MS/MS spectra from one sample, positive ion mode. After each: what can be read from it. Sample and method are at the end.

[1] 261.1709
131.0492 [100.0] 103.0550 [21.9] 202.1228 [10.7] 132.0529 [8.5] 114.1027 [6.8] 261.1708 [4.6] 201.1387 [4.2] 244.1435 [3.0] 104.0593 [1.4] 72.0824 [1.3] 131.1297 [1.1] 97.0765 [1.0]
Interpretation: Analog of Coumaroyl agmatine (NC(N)=NCCCCNC(=O)C=Cc1ccc(O)cc1); mass difference -15.9949, -O. That gives C14H20N4O ([M+H]+). Suggests one oxygen fewer (a deoxy form). RT = 3.0 min.
Peak assignments: 261.1708: C14H21N4O+ precursor; 202.1228: C13H16NO+ (CH5N3 lost); 201.1387: C13H17N2+ (CH4N2O lost); 131.1297: C5H15N4+; 131.0492: C9H7O+; 114.1027: C5H12N3+; 103.0550: C8H7+

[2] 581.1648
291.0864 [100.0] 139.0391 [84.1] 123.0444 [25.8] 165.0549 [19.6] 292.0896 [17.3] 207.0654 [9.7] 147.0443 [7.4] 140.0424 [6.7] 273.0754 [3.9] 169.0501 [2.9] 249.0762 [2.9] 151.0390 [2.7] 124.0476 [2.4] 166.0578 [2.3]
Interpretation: The ion is C30H29O12+. RT = 3.1 min.
Peak assignments: 291.0864: C15H15O6+; 207.0654: C11H11O4+; 165.0549: C9H9O3+; 147.0443: C9H7O2+; 139.0391: C7H7O3+; 123.0444: C7H7O2+

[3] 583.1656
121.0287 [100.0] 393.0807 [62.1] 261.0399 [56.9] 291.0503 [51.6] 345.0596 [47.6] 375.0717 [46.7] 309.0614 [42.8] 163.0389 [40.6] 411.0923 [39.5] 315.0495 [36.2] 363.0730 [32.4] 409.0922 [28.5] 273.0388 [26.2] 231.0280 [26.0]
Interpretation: Likely formula C26H30O15 ([M+H]+, ion C26H31O15+). RT = 3.2 min.
Peak assignments: 411.0923: C18H19O11+; 393.0807: C18H17O10+; 375.0717: C18H15O9+; 345.0596: C17H13O8+; 315.0495: C16H11O7+; 309.0614: C14H13O8+; 291.0503: C14H11O7+; 273.0388: C14H9O6+; 261.0399: C13H9O6+; 163.0389: C9H7O3+; 121.0287: C7H5O2+
Chance of each structure for C26H30O15 [M+H]+: O=C(CC(=O)c1c(O)c(C2OCC(O)C(O)C2O)c(O)c(C2OC(CO)C(O)C(O)C2O)c1O)c1ccc(O)cc1 0.12; something else 0.88

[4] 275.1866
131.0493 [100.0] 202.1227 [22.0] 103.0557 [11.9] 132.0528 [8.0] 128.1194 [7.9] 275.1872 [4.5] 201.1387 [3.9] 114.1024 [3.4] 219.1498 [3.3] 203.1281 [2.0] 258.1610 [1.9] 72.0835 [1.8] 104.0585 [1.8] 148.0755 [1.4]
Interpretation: Likely formula C15H22N4O ([M+H]+, ion C15H23N4O+). RT = 3.3 min.
Peak assignments: 275.1872: C15H23N4O+ precursor; 202.1227: C13H16NO+ (C2H7N3 lost); 131.0493: C9H7O+
Chance of each structure for C15H22N4O [M+H]+: CNC(=N)NCCCCNC(=O)C=Cc1ccccc1 (in silico) 0.18; something else 0.82

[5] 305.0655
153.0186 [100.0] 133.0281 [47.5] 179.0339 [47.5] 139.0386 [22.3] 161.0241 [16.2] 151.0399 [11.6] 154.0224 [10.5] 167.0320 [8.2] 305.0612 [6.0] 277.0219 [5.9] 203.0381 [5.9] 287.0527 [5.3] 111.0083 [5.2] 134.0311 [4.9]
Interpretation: Likely formula C15H12O7 ([M+H]+, ion C15H13O7+). RT = 3.7 min.
Peak assignments: 179.0339: C9H7O4+; 161.0241: C9H5O3+; 153.0186: C7H5O4+; 151.0399: C8H7O3+; 139.0386: C7H7O3+; 133.0281: C8H5O2+; 111.0083: C5H3O3+
Chance of each structure for C15H12O7 [M+H]+: O=C(C=Cc1cc(O)c(O)c(O)c1)c1c(O)cc(O)cc1O 0.12; something else 0.88

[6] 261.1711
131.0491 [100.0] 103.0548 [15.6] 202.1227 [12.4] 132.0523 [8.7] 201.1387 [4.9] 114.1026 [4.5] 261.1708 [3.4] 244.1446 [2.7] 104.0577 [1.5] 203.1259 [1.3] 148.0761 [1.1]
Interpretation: Likely formula C14H20N4O ([M+H]+, ion C14H21N4O+). Class: Cinnamic acids and derivatives. RT = 3.7 min.
Peak assignments: 261.1708: C14H21N4O+ precursor; 202.1227: C13H16NO+ (CH5N3 lost); 201.1387: C13H17N2+ (CH4N2O lost); 131.0491: C9H7O+; 114.1026: C5H12N3+; 103.0548: C8H7+
Chance of each structure for C14H20N4O [M+H]+: N-[4-(diaminomethylideneamino)butyl]-3-phenylprop-2-enamide, N=C(N)NCCCCNC(=O)C=Cc1ccccc1 (in silico) 0.23; something else 0.77

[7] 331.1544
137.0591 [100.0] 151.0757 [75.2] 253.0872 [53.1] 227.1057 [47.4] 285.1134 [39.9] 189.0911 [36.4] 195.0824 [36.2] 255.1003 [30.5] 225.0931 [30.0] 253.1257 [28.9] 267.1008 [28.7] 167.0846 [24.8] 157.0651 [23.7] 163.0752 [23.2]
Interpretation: Likely formula C19H22O5 ([M+H]+, ion C19H23O5+). RT = 3.8 min.
Peak assignments: 285.1134: C17H17O4+ (C2H6O lost); 253.0872: C16H13O3+ (C3H10O2 lost); 189.0911: C12H13O2+; 163.0752: C10H11O2+; 157.0651: C11H9O+; 151.0757: C9H11O2+; 137.0591: C8H9O2+

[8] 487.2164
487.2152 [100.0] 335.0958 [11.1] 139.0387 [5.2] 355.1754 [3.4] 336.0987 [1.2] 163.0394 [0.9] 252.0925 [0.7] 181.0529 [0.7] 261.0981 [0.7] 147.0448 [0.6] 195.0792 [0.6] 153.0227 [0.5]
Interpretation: Likely formula C21H36O11 ([M+Na]+, ion C21H36NaO11+). RT = 3.9 min.
Peak assignments: 487.2152: C21H36NaO11+ precursor; 355.1754: C18H27O7+; 335.0958: C11H20NaO10+; 261.0981: C11H17O7+; 163.0394: C9H7O3+; 147.0448: C9H7O2+; 139.0387: C7H7O3+

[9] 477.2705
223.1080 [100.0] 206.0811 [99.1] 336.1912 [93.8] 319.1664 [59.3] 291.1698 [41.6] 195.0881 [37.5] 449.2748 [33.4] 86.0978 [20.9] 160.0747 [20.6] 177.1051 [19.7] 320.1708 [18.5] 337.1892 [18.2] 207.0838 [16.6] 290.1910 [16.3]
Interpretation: Likely formula C24H36N4O6 ([M+H]+, ion C24H37N4O6+). Class: Carboxylic acids and derivatives. RT = 4.1 min.
Peak assignments: 449.2748: C23H37N4O5+ (CO lost); 337.1892: C18H27NO5+•; 336.1912: C17H26N3O4+; 319.1664: C17H23N2O4+; 291.1698: C16H23N2O3+; 290.1910: C21H24N+; 223.1080: C11H15N2O3+; 206.0811: C11H12NO3+; 195.0881: C8H11N4O2+; 160.0747: C8H8N4+•

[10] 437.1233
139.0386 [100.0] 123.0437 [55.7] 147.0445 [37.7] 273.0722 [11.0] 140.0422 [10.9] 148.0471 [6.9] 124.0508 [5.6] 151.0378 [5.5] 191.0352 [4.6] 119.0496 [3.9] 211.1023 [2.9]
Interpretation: Likely formula C24H20O8 ([M+H]+, ion C24H21O8+). Class: Flavonoids. RT = 4.5 min.
Peak assignments: 147.0445: C9H7O2+; 139.0386: C7H7O3+; 123.0437: C7H7O2+
Chance of each structure for C24H20O8 [M+H]+: O=C(C=Cc1ccc(O)cc1)OC1Cc2c(O)cc(O)cc2OC1c1ccc(O)c(O)c1 (in silico) 0.20; something else 0.80

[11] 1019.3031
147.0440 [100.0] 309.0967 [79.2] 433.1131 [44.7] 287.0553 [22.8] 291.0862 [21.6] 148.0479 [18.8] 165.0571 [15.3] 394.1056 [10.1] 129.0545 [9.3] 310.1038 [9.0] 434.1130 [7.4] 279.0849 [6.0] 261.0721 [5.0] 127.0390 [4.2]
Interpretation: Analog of camellikaempferoside A (CC1OC(OCC2OC(Oc3c(-c4ccc(O)cc4)oc4cc(O)cc(O)c4c3=O)C(OC(=O)C=Cc3ccc(O)cc3)C(OC3OCC(O)C(O)C3O)C2O)C(O)C(O)C1O); mass difference +146.0579, +C6H10O4. So [M+H]+ of C47H54O25. The link is tentative. RT = 4.5 min.
Peak assignments: 433.1131: C21H21O10+; 309.0967: C15H17O7+; 291.0862: C15H15O6+; 287.0553: C15H11O6+; 147.0440: C9H7O2+; 129.0545: C6H9O3+; 127.0390: C6H7O3+

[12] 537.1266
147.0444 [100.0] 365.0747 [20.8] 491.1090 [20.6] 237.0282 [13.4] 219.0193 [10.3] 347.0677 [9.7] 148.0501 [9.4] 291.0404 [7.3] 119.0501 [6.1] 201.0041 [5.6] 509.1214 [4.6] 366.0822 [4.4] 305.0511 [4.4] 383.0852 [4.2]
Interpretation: Not annotated. RT = 4.5 min

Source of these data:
Source given for the study: food metagenome
Acquired on: maXis
Material: food and beverage
Method: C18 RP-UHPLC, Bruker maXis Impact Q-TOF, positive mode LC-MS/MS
Extract: ethanol
Study: Global Foodomics dataset 3500
Tags: food
